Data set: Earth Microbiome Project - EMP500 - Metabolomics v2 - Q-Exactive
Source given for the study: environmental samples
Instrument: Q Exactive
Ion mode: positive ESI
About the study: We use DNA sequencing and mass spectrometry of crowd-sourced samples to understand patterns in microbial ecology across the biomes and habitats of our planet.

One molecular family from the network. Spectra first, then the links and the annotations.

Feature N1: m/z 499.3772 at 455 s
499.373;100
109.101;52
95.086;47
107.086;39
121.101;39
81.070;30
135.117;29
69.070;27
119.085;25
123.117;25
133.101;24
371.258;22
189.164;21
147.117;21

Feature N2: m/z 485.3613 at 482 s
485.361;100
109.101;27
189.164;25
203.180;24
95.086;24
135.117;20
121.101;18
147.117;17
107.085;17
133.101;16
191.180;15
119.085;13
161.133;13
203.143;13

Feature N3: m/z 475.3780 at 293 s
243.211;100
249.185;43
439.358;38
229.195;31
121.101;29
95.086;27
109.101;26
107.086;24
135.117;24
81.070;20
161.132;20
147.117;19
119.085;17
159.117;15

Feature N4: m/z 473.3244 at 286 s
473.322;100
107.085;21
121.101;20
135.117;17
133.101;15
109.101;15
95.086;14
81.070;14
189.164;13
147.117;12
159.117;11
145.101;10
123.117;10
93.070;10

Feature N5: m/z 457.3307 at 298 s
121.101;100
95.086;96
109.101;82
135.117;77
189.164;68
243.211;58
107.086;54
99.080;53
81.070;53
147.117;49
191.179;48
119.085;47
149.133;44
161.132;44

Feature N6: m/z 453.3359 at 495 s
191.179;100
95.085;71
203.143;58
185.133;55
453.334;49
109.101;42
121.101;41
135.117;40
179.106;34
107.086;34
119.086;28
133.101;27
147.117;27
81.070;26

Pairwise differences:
N1 vs N2: delta m/z 14.016, +CH2
N1 vs N3: delta m/z 23.999, +C2
N2 vs N6: delta m/z 32.025, +CH4O
N3 vs N5: delta m/z 18.047, +CH6
N4 vs N5: delta m/z 15.994, +O

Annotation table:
N1: Level 3: C32H50O4 | [M+H]+ | 2a-Acetoxy-3,22-stictandione or isomer | CC(=O)OC1CC2(C)C(CCC3(C)C2CCC2C4(C)CCC(C)(C)C(=O)C4CCC23C)C(C)(C)C1=O
N2: Composition C31H49O4+; not identified further.
N3: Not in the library, but it fragments like 22-Hydoxy-2-hopen-1-one (CC(C)(O)C1CCC2(C)C1CCC1(C)C2CCC2C3(C)C(=O)C=CC(C)(C)C3CCC21C) offset by +34.0055 = +H2O2. Ion C30H51O4+, neutral C30H50O4. The link is tentative.
N6: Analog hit: Ursolic acid | CC1CCC2(C(=O)O)CCC3(C)C(=CCC4C5(C)CCC(O)C(C)(C)C5CCC43C)C2C1C | [M+H-H2O]+ | delta +13.9793 | +O -H2. Ion formula C30H45O3+. The link is tentative.
N5: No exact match. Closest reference: 3-Hydroxy-11-ursen-28,13-olide, CC1CCC23CCC4(C)C5(C)CCC6C(C)(C)C(O)CCC6(C)C5C=CC4(OC2=O)C3C1C ([M+H]+ 455.3520), shifted by +1.9793 (+O -CH2). That gives C29H44O4 ([M+H]+). The scaffold is a hypothesis.
N4: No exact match. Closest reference: alisol A 24-acetate, CC(=O)OC(C(O)CC(C)C1=C2CC(O)C3C4(C)CCC(=O)C(C)(C)C4CCC3(C)C2(C)CC1)C(C)(C)O ([M+H-H2O]+ 515.3731), shifted by -42.0470 (-C3H6). That gives C29H45O5+. The link is tentative.
